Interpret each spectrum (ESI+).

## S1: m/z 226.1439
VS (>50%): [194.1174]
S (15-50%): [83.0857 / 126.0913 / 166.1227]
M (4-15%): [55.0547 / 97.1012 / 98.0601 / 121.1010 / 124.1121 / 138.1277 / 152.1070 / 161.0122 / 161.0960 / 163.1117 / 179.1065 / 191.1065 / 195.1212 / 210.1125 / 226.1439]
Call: The ion is C12H20NO3+. Confidence 1.00. It comes off at 2.4 min.
Assigned peaks: m/z 226.1439 C12H20NO3+ (precursor); m/z 210.1125 C11H16NO3+ (loss of CH4); m/z 194.1174 C11H16NO2+ (loss of CH4O); m/z 191.1065 C12H15O2+ (loss of H2O + NH3); m/z 179.1065 C11H15O2+ (loss of CH5NO); m/z 166.1227 C10H16NO+ (loss of C2H4O2); m/z 163.1117 C11H15O+ (loss of CH5NO2); m/z 161.0960 C11H13O+ (loss of CH7NO2); m/z 152.1070 C9H14NO+ (loss of C3H6O2); m/z 138.1277 C9H16N+ (loss of C3H4O3); m/z 126.0913 C7H12NO+ (loss of C5H8O2); m/z 124.1121 C8H14N+ (loss of C4H6O3); m/z 98.0601 C5H8NO+ (loss of C7H12O2); m/z 97.1012 C7H13+ (loss of C5H7NO3); m/z 83.0857 C6H11+ (loss of C6H9NO3); m/z 55.0547 C4H7+ (loss of C8H13NO3)

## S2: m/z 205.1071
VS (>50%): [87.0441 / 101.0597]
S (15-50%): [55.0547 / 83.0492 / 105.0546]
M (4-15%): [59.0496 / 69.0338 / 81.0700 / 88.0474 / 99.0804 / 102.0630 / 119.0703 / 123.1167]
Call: Level 3: related to the [M+H]+ ion of 3-hydroxybutyroyl 5-aminovaleric acid, CC(O)CC(=O)NCCCCC(=O)O, with +O -HN (+0.9840 Da). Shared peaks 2, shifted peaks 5. Ion C9H17O5+, neutral C9H16O5. The formula is firmer than the structure. It comes off at 2.3 min.
Assigned peaks: m/z 119.0703 C5H11O3+ (loss of C4H6O2); m/z 105.0546 C4H9O3+ (loss of C5H8O2); m/z 101.0597 C5H9O2+ (loss of C4H8O3); m/z 87.0441 C4H7O2+ (loss of C5H10O3); m/z 83.0492 C5H7O+ (loss of C4H10O4); m/z 69.0338 C4H5O+ (loss of C5H12O4); m/z 55.0547 C4H7+ (loss of C5H10O5)

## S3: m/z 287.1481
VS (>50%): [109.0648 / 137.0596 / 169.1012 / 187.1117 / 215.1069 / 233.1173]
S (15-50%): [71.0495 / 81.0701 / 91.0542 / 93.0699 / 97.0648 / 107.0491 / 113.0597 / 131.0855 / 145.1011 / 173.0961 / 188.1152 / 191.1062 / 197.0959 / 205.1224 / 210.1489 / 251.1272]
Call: C14H23O6+; most likely C14H22O6 as [M+H]+. No structure assigned. Confidence 0.92. It comes off at 2.5 min.
Assigned peaks: m/z 251.1272 C14H19O4+ (loss of 2 H2O); m/z 233.1173 C14H17O3+ (loss of 3 H2O); m/z 215.1069 C14H15O2+ (loss of H8O4); m/z 205.1224 C13H17O2+ (loss of CH6O4); m/z 197.0959 C14H13O+ (loss of H10O5); m/z 191.1062 C12H15O2+ (loss of C2H8O4); m/z 187.1117 C13H15O+ (loss of CH8O5); m/z 173.0961 C12H13O+ (loss of C2H10O5); m/z 169.1012 C13H13+ (loss of CH10O6); m/z 145.1011 C11H13+ (loss of C3H10O6); m/z 137.0596 C8H9O2+ (loss of C6H14O4); m/z 131.0855 C10H11+ (loss of C4H12O6); m/z 113.0597 C6H9O2+ (loss of C8H14O4); m/z 109.0648 C7H9O+ (loss of C7H14O5); m/z 107.0491 C7H7O+ (loss of C7H16O5); m/z 97.0648 C6H9O+ (loss of C8H14O5); m/z 93.0699 C7H9+ (loss of C7H14O6); m/z 91.0542 C7H7+ (loss of C7H16O6); m/z 81.0701 C6H9+; m/z 71.0495 C4H7O+

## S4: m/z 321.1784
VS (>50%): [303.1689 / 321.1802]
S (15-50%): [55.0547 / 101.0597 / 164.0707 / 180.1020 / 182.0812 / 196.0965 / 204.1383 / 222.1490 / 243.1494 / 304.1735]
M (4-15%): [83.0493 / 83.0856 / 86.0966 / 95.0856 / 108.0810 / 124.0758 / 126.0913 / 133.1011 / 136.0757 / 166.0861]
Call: The ion is C15H26N2NaO4+. Another ion of the same compound would help confirm this. Confidence 0.96. It comes off at 2.4 min.
Assigned peaks: m/z 321.1802 C15H26N2NaO4+ (precursor); m/z 303.1689 C15H24N2NaO3+ (loss of H2O); m/z 243.1494 C15H19N2O+ (loss of H7NaO3); m/z 222.1490 C13H20NO2+ (loss of C2H6NNaO2); m/z 204.1383 C13H18NO+ (loss of C2H8NNaO3); m/z 196.0965 C10H14NO3+ (loss of C5H12NNaO); m/z 182.0812 C9H12NO3+ (loss of C6H14NNaO); m/z 180.1020 C10H14NO2+ (loss of C5H12NNaO2); m/z 166.0861 C9H12NO2+ (loss of C6H14NNaO2); m/z 164.0707 C9H10NO2+ (loss of C6H16NNaO2); m/z 136.0757 C8H10NO+ (loss of C7H16NNaO3); m/z 133.1011 C10H13+ (loss of C5H13N2NaO4); m/z 126.0913 C7H12NO+ (loss of C8H14NNaO3); m/z 124.0758 C7H10NO+ (loss of C8H16NNaO3); m/z 108.0810 C7H10N+; m/z 101.0597 C5H9O2+; m/z 95.0856 C7H11+; m/z 86.0966 C5H12N+; m/z 83.0856 C6H11+; m/z 83.0493 C5H7O+; m/z 55.0547 C4H7+

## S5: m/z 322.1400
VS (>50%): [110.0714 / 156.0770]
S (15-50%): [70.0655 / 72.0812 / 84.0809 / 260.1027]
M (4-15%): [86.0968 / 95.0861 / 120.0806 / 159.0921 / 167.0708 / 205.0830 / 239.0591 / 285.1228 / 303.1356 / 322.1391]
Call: C15H20N3O5+; most likely C15H19N3O5 as [M+H]+. No structure assigned. Likely class: Carboxylic acids and derivatives. Confidence 0.98. It comes off at 1.4 min.
Assigned peaks: m/z 322.1391 C15H20N3O5+ (precursor); m/z 260.1027 C13H14N3O3+ (loss of C2H6O2); m/z 205.0830 C7H13N2O5+ (loss of C8H7N); m/z 167.0708 C9H11O3+ (loss of C6H9N3O2); m/z 159.0921 C10H11N2+ (loss of C5H9NO5); m/z 156.0770 C6H10N3O2+ (loss of C9H10O3); m/z 120.0806 C8H10N+; m/z 110.0714 C5H8N3+; m/z 95.0861 C7H11+; m/z 86.0968 C5H12N+; m/z 84.0809 C5H10N+; m/z 72.0812 C4H10N+; m/z 70.0655 C4H8N+
Possible structures for C15H19N3O5 [M+H]+ (probability): COc1cc(CNC(Cc2cnc[nH]2)C(=O)O)cc(OC)c1O (0.15); something else (0.85)

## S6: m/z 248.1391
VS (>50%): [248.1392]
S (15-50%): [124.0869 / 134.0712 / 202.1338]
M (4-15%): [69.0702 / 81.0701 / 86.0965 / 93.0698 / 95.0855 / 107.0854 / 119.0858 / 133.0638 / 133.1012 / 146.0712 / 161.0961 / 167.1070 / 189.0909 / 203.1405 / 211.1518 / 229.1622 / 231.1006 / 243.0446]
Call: C13H18N3O2+; most likely C13H17N3O2 as [M+H]+. No structure assigned. Confidence 0.98. It comes off at 2.6 min.
Assigned peaks: m/z 248.1392 C13H18N3O2+ (precursor); m/z 202.1338 C12H16N3+ (loss of CH2O2); m/z 189.0909 C12H13O2+ (loss of CH5N3); m/z 167.1070 C10H15O2+ (loss of C3H3N3); m/z 161.0961 C11H13O+ (loss of C2H5N3O); m/z 146.0712 C8H8N3+ (loss of C5H10O2); m/z 134.0712 C7H8N3+ (loss of C6H10O2); m/z 133.1012 C10H13+ (loss of C3H5N3O2); m/z 133.0638 C7H7N3+•; m/z 124.0869 C6H10N3+ (loss of C7H8O2); m/z 119.0858 C9H11+ (loss of C4H7N3O2); m/z 107.0854 C8H11+ (loss of C5H7N3O2); m/z 95.0855 C7H11+ (loss of C6H7N3O2); m/z 93.0698 C7H9+ (loss of C6H9N3O2); m/z 86.0965 C5H12N+ (loss of C8H6N2O2); m/z 81.0701 C6H9+ (loss of C7H9N3O2); m/z 69.0702 C5H9+ (loss of C8H9N3O2)
Possible structures for C13H17N3O2 [M+H]+ (probability): 2-(1H-benzimidazol-2-ylamino)-3-methylpentanoic acid, CCC(C)C(Nc1nc2ccccc2[nH]1)C(=O)O (0.24); 2-(1H-benzimidazol-2-ylamino)-4-methylpentanoic acid, CC(C)CC(Nc1nc2ccccc2[nH]1)C(=O)O (0.14); something else (0.62)

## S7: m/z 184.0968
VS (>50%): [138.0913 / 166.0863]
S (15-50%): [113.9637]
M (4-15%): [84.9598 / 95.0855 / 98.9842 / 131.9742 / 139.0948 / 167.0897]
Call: The ion is C9H14NO3+. Confidence 1.00. It comes off at 2.8 min.
Assigned peaks: m/z 166.0863 C9H12NO2+ (loss of H2O); m/z 138.0913 C8H12NO+ (loss of CH2O2); m/z 95.0855 C7H11+ (loss of C2H3NO3)

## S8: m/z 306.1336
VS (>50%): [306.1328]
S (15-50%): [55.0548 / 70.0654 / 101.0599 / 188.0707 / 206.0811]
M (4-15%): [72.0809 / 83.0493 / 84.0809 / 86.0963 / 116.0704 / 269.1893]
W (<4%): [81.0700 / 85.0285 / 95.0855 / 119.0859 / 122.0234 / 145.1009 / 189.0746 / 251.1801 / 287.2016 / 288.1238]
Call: Tentative composition C16H20NO5+. Confidence 0.74. It comes off at 1.6 min.
Assigned peaks: m/z 306.1328 C16H20NO5+ (precursor); m/z 288.1238 C16H18NO4+ (loss of H2O); m/z 206.0811 C11H12NO3+ (loss of C5H8O2); m/z 188.0707 C11H10NO2+ (loss of C5H10O3); m/z 145.1009 C11H13+ (loss of C5H7NO5); m/z 122.0234 C6H4NO2+ (loss of C10H16O3); m/z 119.0859 C9H11+ (loss of C7H9NO5); m/z 116.0704 C5H10NO2+ (loss of C11H10O3); m/z 101.0599 C5H9O2+; m/z 95.0855 C7H11+; m/z 86.0963 C5H12N+; m/z 85.0285 C4H5O2+; m/z 84.0809 C5H10N+; m/z 83.0493 C5H7O+; m/z 81.0700 C6H9+; m/z 72.0809 C4H10N+; m/z 70.0654 C4H8N+; m/z 55.0548 C4H7+

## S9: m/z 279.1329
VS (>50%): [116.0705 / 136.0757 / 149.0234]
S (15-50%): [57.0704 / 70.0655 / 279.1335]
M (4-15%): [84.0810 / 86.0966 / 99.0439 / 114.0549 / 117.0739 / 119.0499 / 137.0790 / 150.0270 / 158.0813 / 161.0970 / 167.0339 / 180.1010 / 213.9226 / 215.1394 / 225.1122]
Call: C14H19N2O4+; most likely C14H18N2O4 as [M+H]+. No structure assigned. Likely class: Carboxylic acids and derivatives. Confidence 0.94. It comes off at 0.8 min.
Assigned peaks: m/z 279.1335 C14H19N2O4+ (precursor); m/z 225.1122 C12H17O4+ (loss of C2H2N2); m/z 180.1010 C10H14NO2+ (loss of C4H5NO2); m/z 167.0339 C8H7O4+ (loss of C6H12N2); m/z 161.0970 C11H13O+ (loss of C3H6N2O3); m/z 158.0813 C7H12NO3+ (loss of C7H7NO); m/z 149.0234 C8H5O3+ (loss of C6H14N2O); m/z 136.0757 C8H10NO+ (loss of C6H9NO3); m/z 119.0499 C8H7O+ (loss of C6H12N2O3); m/z 116.0705 C5H10NO2+ (loss of C9H9NO2); m/z 114.0549 C5H8NO2+ (loss of C9H11NO2); m/z 99.0439 C5H7O2+ (loss of C9H12N2O2); m/z 86.0966 C5H12N+ (loss of C9H7NO4); m/z 84.0810 C5H10N+ (loss of C9H9NO4); m/z 70.0655 C4H8N+; m/z 57.0704 C4H9+
Possible structures for C14H18N2O4 [M+H]+ (probability): tyrosyl-proline, NC(Cc1ccc(O)cc1)C(=O)N1CCCC1C(=O)O (0.30); something else (0.70)

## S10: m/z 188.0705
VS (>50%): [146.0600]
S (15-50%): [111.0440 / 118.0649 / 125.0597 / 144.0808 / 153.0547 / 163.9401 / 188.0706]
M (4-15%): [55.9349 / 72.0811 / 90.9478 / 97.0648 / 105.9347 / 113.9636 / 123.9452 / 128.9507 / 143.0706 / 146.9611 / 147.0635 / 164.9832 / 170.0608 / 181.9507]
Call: The ion is C11H10NO2+. Confidence 1.00. It comes off at 1.1 min.
Assigned peaks: m/z 188.0706 C11H10NO2+ (precursor); m/z 170.0608 C11H8NO+ (loss of H2O); m/z 146.0600 C9H8NO+ (loss of C2H2O); m/z 144.0808 C10H10N+ (loss of CO2); m/z 118.0649 C8H8N+ (loss of C3H2O2); m/z 111.0440 C6H7O2+ (loss of C5H3N)

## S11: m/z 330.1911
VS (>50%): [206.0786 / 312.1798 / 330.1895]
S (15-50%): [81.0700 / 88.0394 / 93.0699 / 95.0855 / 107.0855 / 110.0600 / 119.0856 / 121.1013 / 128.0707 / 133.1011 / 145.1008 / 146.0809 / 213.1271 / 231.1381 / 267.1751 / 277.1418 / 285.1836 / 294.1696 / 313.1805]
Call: The ion is C16H28NO6+. Confidence 0.94. It comes off at 2.8 min.
Assigned peaks: m/z 330.1895 C16H28NO6+ (precursor); m/z 312.1798 C16H26NO5+ (loss of H2O); m/z 294.1696 C16H24NO4+ (loss of 2 H2O); m/z 231.1381 C15H19O2+ (loss of CH9NO4); m/z 213.1271 C15H17O+ (loss of CH11NO5); m/z 146.0809 C6H12NO3+ (loss of C10H16O3); m/z 145.1008 C11H13+ (loss of C5H15NO6); m/z 133.1011 C10H13+ (loss of C6H15NO6); m/z 128.0707 C6H10NO2+; m/z 119.0856 C9H11+; m/z 110.0600 C6H8NO+; m/z 107.0855 C8H11+; m/z 95.0855 C7H11+; m/z 93.0699 C7H9+; m/z 88.0394 C3H6NO2+; m/z 81.0700 C6H9+

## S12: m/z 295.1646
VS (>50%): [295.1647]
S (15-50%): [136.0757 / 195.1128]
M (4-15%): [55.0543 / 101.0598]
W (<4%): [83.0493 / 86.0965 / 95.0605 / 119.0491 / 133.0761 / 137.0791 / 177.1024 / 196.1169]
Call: The ion is C15H23N2O4+. Confidence 1.00. It comes off at 1.8 min.
Assigned peaks: m/z 295.1647 C15H23N2O4+ (precursor); m/z 195.1128 C10H15N2O2+ (loss of C5H8O2); m/z 177.1024 C10H13N2O+ (loss of C5H10O3); m/z 136.0757 C8H10NO+ (loss of C7H13NO3); m/z 133.0761 C8H9N2+ (loss of C7H14O4); m/z 119.0491 C8H7O+ (loss of C7H16N2O3); m/z 101.0598 C5H9O2+ (loss of C10H14N2O2); m/z 95.0605 C5H7N2+; m/z 86.0965 C5H12N+; m/z 83.0493 C5H7O+; m/z 55.0543 C4H7+

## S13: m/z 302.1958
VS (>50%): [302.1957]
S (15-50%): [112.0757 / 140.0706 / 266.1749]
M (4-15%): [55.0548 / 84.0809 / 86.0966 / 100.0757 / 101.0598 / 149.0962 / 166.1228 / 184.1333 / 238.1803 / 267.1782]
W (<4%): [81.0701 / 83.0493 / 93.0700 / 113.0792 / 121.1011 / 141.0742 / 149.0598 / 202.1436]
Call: C15H28NO5+; most likely C15H27NO5 as [M+H]+. No structure assigned. Confidence 0.90. It comes off at 2.2 min.
Assigned peaks: m/z 302.1957 C15H28NO5+ (precursor); m/z 266.1749 C15H24NO3+ (loss of 2 H2O); m/z 238.1803 C14H24NO2+ (loss of CH2O2 + H2O); m/z 202.1436 C10H20NO3+ (loss of C5H8O2); m/z 184.1333 C10H18NO2+ (loss of C5H10O3); m/z 166.1228 C10H16NO+ (loss of C5H12O4); m/z 149.0962 C10H13O+ (loss of C5H15NO4); m/z 149.0598 C9H9O2+ (loss of C6H19NO3); m/z 140.0706 C7H10NO2+ (loss of C8H18O3); m/z 112.0757 C6H10NO+ (loss of C9H18O4); m/z 101.0598 C5H9O2+; m/z 100.0757 C5H10NO+; m/z 93.0700 C7H9+; m/z 86.0966 C5H12N+; m/z 84.0809 C5H10N+; m/z 83.0493 C5H7O+; m/z 81.0701 C6H9+; m/z 55.0548 C4H7+

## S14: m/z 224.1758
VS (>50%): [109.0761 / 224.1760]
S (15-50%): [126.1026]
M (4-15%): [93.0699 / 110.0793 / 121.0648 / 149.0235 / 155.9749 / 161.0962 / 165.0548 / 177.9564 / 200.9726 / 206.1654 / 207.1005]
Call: C12H22N3O+; most likely C12H21N3O as [M+H]+. No structure assigned. Confidence 0.94. It comes off at 2.0 min.
Assigned peaks: m/z 224.1760 C12H22N3O+ (precursor); m/z 206.1654 C12H20N3+ (loss of H2O); m/z 126.1026 C6H12N3+ (loss of C6H10O); m/z 121.0648 C8H9O+ (loss of C4H13N3); m/z 109.0761 C6H9N2+ (loss of C6H13NO); m/z 93.0699 C7H9+ (loss of C5H13N3O)

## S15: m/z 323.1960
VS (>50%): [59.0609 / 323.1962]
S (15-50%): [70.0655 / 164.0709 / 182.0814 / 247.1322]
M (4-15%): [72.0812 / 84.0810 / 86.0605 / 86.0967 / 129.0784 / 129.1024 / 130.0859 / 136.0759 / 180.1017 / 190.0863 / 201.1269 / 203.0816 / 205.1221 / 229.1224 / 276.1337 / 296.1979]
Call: Tentative composition C17H27N2O4+. Confidence 0.74. It comes off at 1.8 min.
Assigned peaks: m/z 323.1962 C17H27N2O4+ (precursor); m/z 247.1322 C15H19O3+ (loss of C2H8N2O); m/z 229.1224 C15H17O2+ (loss of C2H10N2O2); m/z 205.1221 C13H17O2+ (loss of C4H10N2O2); m/z 201.1269 C14H17O+ (loss of C3H10N2O3); m/z 190.0863 C11H12NO2+ (loss of C6H15NO2); m/z 182.0814 C9H12NO3+ (loss of C8H15NO); m/z 180.1017 C10H14NO2+ (loss of C7H13NO2); m/z 164.0709 C9H10NO2+ (loss of C8H17NO2); m/z 136.0759 C8H10NO+ (loss of C9H17NO3); m/z 130.0859 C6H12NO2+ (loss of C11H15NO2); m/z 129.1024 C6H13N2O+ (loss of C11H14O3); m/z 86.0967 C5H12N+; m/z 86.0605 C4H8NO+; m/z 84.0810 C5H10N+; m/z 72.0812 C4H10N+; m/z 70.0655 C4H8N+; m/z 59.0609 C2H7N2+

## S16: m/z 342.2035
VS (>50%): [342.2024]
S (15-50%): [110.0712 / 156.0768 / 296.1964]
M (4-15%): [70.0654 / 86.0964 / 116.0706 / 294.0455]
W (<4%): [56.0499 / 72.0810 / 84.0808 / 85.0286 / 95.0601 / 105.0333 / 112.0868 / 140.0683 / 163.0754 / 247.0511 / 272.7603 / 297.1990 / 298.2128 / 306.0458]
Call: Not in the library, but it fragments like a known compound (CCCCCCCCC(=O)NC(Cc1c[nH]cn1)C(=O)O) offset by +46.0055 = +CH2O2. (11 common, 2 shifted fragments) So [M+H]+ of C16H27N3O5. The formula is firmer than the structure. It comes off at 0.9 min.
Assigned peaks: m/z 342.2024 C16H28N3O5+ (precursor); m/z 298.2128 C15H28N3O3+ (loss of CO2); m/z 296.1964 C15H26N3O3+ (loss of CH2O2); m/z 156.0768 C6H10N3O2+ (loss of C10H18O3); m/z 116.0706 C5H10NO2+; m/z 112.0868 C5H10N3+; m/z 110.0712 C5H8N3+; m/z 95.0601 C5H7N2+; m/z 86.0964 C5H12N+; m/z 84.0808 C5H10N+; m/z 72.0810 C4H10N+; m/z 70.0654 C4H8N+; m/z 56.0499 C3H6N+

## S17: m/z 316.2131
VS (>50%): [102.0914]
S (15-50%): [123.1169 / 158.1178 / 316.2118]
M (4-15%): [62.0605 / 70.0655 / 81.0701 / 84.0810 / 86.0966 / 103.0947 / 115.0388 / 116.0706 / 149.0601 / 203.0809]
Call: C16H30NO5+; most likely C16H29NO5 as [M+H]+. No structure assigned. Likely class: Fatty Acyls. Confidence 0.94. It comes off at 1.9 min.
Assigned peaks: m/z 316.2118 C16H30NO5+ (precursor); m/z 158.1178 C8H16NO2+ (loss of C8H14O3); m/z 149.0601 C9H9O2+ (loss of C7H21NO3); m/z 123.1169 C9H15+ (loss of C7H15NO5); m/z 116.0706 C5H10NO2+; m/z 115.0388 C5H7O3+; m/z 102.0914 C5H12NO+; m/z 86.0966 C5H12N+; m/z 84.0810 C5H10N+; m/z 81.0701 C6H9+; m/z 70.0655 C4H8N+; m/z 62.0605 C2H8NO+
Possible structures for C16H29NO5 [M+H]+ (probability): COC(=O)CCC(=O)OCCN1C(C)(C)CC(O)CC1(C)C (0.10); CC1(C)CC(OC(=O)CCCC(=O)O)CC(C)(C)N1CCO (in silico) (0.04); COC(=O)CCC(=O)OC1CC(C)(C)N(CCO)C(C)(C)C1 (in silico) (0.04); something else (0.82)

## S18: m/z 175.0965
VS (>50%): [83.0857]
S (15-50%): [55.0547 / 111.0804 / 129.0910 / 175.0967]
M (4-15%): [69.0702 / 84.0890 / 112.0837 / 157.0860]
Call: C8H14O4, seen as [M+H]+. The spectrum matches Suberic acid, O=C(O)CCCCCCC(=O)O (MSI level 2). Isomers are not excluded. It comes off at 2.4 min.
Assigned peaks: m/z 175.0967 C8H15O4+ (precursor); m/z 157.0860 C8H13O3+ (loss of H2O); m/z 129.0910 C7H13O2+ (loss of CH2O2); m/z 111.0804 C7H11O+ (loss of CH2O2 + H2O); m/z 83.0857 C6H11+ (loss of C2H4O4); m/z 69.0702 C5H9+ (loss of C3H6O4); m/z 55.0547 C4H7+ (loss of C4H8O4)

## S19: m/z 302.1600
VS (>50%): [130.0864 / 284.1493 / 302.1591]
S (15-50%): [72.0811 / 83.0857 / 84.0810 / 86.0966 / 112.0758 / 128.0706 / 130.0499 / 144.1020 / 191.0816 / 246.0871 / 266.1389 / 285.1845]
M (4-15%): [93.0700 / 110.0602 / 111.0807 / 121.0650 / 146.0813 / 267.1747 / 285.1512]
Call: C14H24NO6+; most likely C14H23NO6 as [M+H]+. No structure assigned. Confidence 0.92. It comes off at 2.0 min.
Assigned peaks: m/z 302.1591 C14H24NO6+ (precursor); m/z 284.1493 C14H22NO5+ (loss of H2O); m/z 266.1389 C14H20NO4+ (loss of 2 H2O); m/z 146.0813 C6H12NO3+ (loss of C8H12O3); m/z 144.1020 C7H14NO2+ (loss of C7H10O4); m/z 130.0864 C6H12NO2+ (loss of C8H12O4); m/z 130.0499 C5H8NO3+ (loss of C9H16O3); m/z 128.0706 C6H10NO2+ (loss of C8H14O4); m/z 121.0650 C8H9O+ (loss of C6H15NO5); m/z 112.0758 C6H10NO+ (loss of C8H14O5); m/z 111.0807 C7H11O+ (loss of C7H13NO5); m/z 110.0602 C6H8NO+ (loss of C8H16O5); m/z 93.0700 C7H9+; m/z 86.0966 C5H12N+; m/z 84.0810 C5H10N+; m/z 83.0857 C6H11+; m/z 72.0811 C4H10N+

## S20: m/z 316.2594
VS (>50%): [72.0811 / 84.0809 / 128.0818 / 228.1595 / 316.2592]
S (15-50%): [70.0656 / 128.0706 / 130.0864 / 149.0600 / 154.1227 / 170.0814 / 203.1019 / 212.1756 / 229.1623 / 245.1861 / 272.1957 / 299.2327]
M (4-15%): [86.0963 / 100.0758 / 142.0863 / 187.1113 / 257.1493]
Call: C16H34N3O3+; most likely C16H33N3O3 as [M+H]+. No structure assigned. Confidence 0.77. It comes off at 1.4 min.
Assigned peaks: m/z 316.2592 C16H34N3O3+ (precursor); m/z 299.2327 C16H31N2O3+ (loss of NH3); m/z 272.1957 C13H26N3O3+ (loss of C3H8); m/z 245.1861 C12H25N2O3+ (loss of C4H9N); m/z 228.1595 C12H22NO3+ (loss of C4H12N2); m/z 212.1756 C11H22N3O+ (loss of C5H12O2); m/z 170.0814 C8H12NO3+ (loss of C8H22N2); m/z 154.1227 C9H16NO+ (loss of C7H18N2O2); m/z 149.0600 C9H9O2+ (loss of C7H25N3O); m/z 142.0863 C7H12NO2+ (loss of C9H22N2O); m/z 130.0864 C6H12NO2+ (loss of C10H22N2O); m/z 128.0818 C5H10N3O+ (loss of C11H24O2); m/z 128.0706 C6H10NO2+ (loss of C10H24N2O); m/z 100.0758 C5H10NO+; m/z 86.0963 C5H12N+; m/z 84.0809 C5H10N+; m/z 72.0811 C4H10N+; m/z 70.0656 C4H8N+

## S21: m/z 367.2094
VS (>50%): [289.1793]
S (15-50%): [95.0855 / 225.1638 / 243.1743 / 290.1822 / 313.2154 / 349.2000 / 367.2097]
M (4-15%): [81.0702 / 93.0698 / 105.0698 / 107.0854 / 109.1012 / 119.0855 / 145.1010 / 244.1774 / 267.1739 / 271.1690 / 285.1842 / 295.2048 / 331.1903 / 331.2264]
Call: C20H31O6+; most likely C20H30O6 as [M+H]+. No structure assigned. Confidence 0.93. It comes off at 2.7 min.
Assigned peaks: m/z 367.2097 C20H31O6+ (precursor); m/z 349.2000 C20H29O5+ (loss of H2O); m/z 331.1903 C20H27O4+ (loss of 2 H2O); m/z 289.1793 C18H25O3+ (loss of C2H6O3); m/z 285.1842 C19H25O2+ (loss of CH6O4); m/z 271.1690 C18H23O2+ (loss of C2H8O4); m/z 267.1739 C19H23O+ (loss of CH8O5); m/z 243.1743 C17H23O+ (loss of C3H8O5); m/z 225.1638 C17H21+ (loss of C3H10O6); m/z 145.1010 C11H13+; m/z 119.0855 C9H11+; m/z 109.1012 C8H13+; m/z 107.0854 C8H11+; m/z 105.0698 C8H9+; m/z 95.0855 C7H11+; m/z 93.0698 C7H9+; m/z 81.0702 C6H9+

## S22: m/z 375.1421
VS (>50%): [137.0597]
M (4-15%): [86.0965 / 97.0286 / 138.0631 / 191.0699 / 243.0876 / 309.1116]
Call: The ion is C20H23O7+. Confidence 0.99. It comes off at 2.2 min.
Assigned peaks: m/z 309.1116 C19H17O4+ (loss of CH6O3); m/z 243.0876 C11H15O6+ (loss of C9H8O); m/z 191.0699 C11H11O3+ (loss of C9H12O4); m/z 137.0597 C8H9O2+; m/z 97.0286 C5H5O2+
Possible structures for C20H22O7 [M+H]+ (probability): Nortrachelogenin, COc1cc(CC2COC(=O)C2(O)Cc2ccc(O)c(OC)c2)ccc1O (0.06); COc1cc(C2OCC3(OC3c3ccc(O)c(OC)c3)C2CO)ccc1O (0.04); something else (0.90)

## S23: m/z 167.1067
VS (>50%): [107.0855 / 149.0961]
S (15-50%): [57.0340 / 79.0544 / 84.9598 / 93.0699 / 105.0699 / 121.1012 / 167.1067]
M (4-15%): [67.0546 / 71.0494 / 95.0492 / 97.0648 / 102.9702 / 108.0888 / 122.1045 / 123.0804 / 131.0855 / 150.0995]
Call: The ion is C10H15O2+. Confidence 1.00. It comes off at 2.2 min.
Assigned peaks: m/z 167.1067 C10H15O2+ (precursor); m/z 149.0961 C10H13O+ (loss of H2O); m/z 131.0855 C10H11+ (loss of 2 H2O); m/z 123.0804 C8H11O+ (loss of C2H4O); m/z 107.0855 C8H11+ (loss of C2H4O2); m/z 105.0699 C8H9+ (loss of C2H6O2); m/z 97.0648 C6H9O+ (loss of C4H6O); m/z 95.0492 C6H7O+ (loss of C4H8O); m/z 93.0699 C7H9+ (loss of C3H6O2); m/z 79.0544 C6H7+ (loss of C4H8O2); m/z 71.0494 C4H7O+ (loss of C6H8O); m/z 67.0546 C5H7+ (loss of C5H8O2); m/z 57.0340 C3H5O+ (loss of C7H10O)

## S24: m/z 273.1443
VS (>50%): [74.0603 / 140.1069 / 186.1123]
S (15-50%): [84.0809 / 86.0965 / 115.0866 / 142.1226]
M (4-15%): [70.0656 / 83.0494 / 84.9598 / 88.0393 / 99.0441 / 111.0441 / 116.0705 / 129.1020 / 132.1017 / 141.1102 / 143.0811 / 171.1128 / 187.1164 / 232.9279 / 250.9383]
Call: C12H21N2O5+; most likely C12H20N2O5 as [M+H]+. No structure assigned. Likely class: Carboxylic acids and derivatives. Confidence 0.95. It comes off at 1.1 min.
Assigned peaks: m/z 186.1123 C9H16NO3+ (loss of C3H5NO2); m/z 171.1128 C8H15N2O2+ (loss of C4H6O3); m/z 143.0811 C6H11N2O2+ (loss of C6H10O3); m/z 142.1226 C8H16NO+ (loss of C4H5NO4); m/z 140.1069 C8H14NO+ (loss of C4H7NO4); m/z 132.1017 C6H14NO2+ (loss of C6H7NO3); m/z 129.1020 C6H13N2O+ (loss of C6H8O4); m/z 116.0705 C5H10NO2+ (loss of C7H11NO3); m/z 115.0866 C5H11N2O+ (loss of C7H10O4); m/z 111.0441 C6H7O2+ (loss of C6H14N2O3); m/z 99.0441 C5H7O2+ (loss of C7H14N2O3); m/z 88.0393 C3H6NO2+ (loss of C9H15NO3); m/z 86.0965 C5H12N+ (loss of C7H9NO5); m/z 84.0809 C5H10N+ (loss of C7H11NO5); m/z 83.0494 C5H7O+ (loss of C7H14N2O4); m/z 74.0603 C3H8NO+ (loss of C9H13NO4); m/z 70.0656 C4H8N+

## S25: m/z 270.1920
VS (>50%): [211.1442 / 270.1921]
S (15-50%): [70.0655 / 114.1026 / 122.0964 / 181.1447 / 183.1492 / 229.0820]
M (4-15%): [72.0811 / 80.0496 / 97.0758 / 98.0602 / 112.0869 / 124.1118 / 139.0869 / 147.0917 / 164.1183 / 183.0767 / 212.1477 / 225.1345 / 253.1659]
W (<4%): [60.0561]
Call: Tentative composition C12H24N5O2+. Confidence 0.69. It comes off at 1.0 min.
Assigned peaks: m/z 270.1921 C12H24N5O2+ (precursor); m/z 253.1659 C12H21N4O2+ (loss of NH3); m/z 225.1345 C10H17N4O2+ (loss of C2H7N); m/z 211.1442 C11H19N2O2+ (loss of CH5N3); m/z 183.1492 C10H19N2O+ (loss of C2H5N3O); m/z 181.1447 C9H17N4+ (loss of C3H7NO2); m/z 164.1183 C9H14N3+ (loss of C3H10N2O2); m/z 147.0917 C9H11N2+ (loss of C3H13N3O2); m/z 139.0869 C7H11N2O+ (loss of C5H13N3O); m/z 124.1118 C8H14N+ (loss of C4H10N4O2); m/z 122.0964 C8H12N+ (loss of C4H12N4O2); m/z 114.1026 C5H12N3+ (loss of C7H12N2O2); m/z 112.0869 C5H10N3+ (loss of C7H14N2O2); m/z 98.0602 C5H8NO+ (loss of C7H16N4O); m/z 97.0758 C5H9N2+ (loss of C7H15N3O2); m/z 80.0496 C5H6N+ (loss of C7H18N4O2); m/z 72.0811 C4H10N+ (loss of C8H14N4O2); m/z 70.0655 C4H8N+
Possible structures for C12H23N5O2 [M+H]+ (probability): cyclo(L-Leu-Arg), CC(C)CC1NC(=O)C(CCCNC(=N)N)NC1=O (0.10); something else (0.90)

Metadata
Organism or sample type: Rattus norvegicus
MS platform: Q Exactive
Material: feces
Project: ONR RatStudy
Keywords: Sleep Deprivation
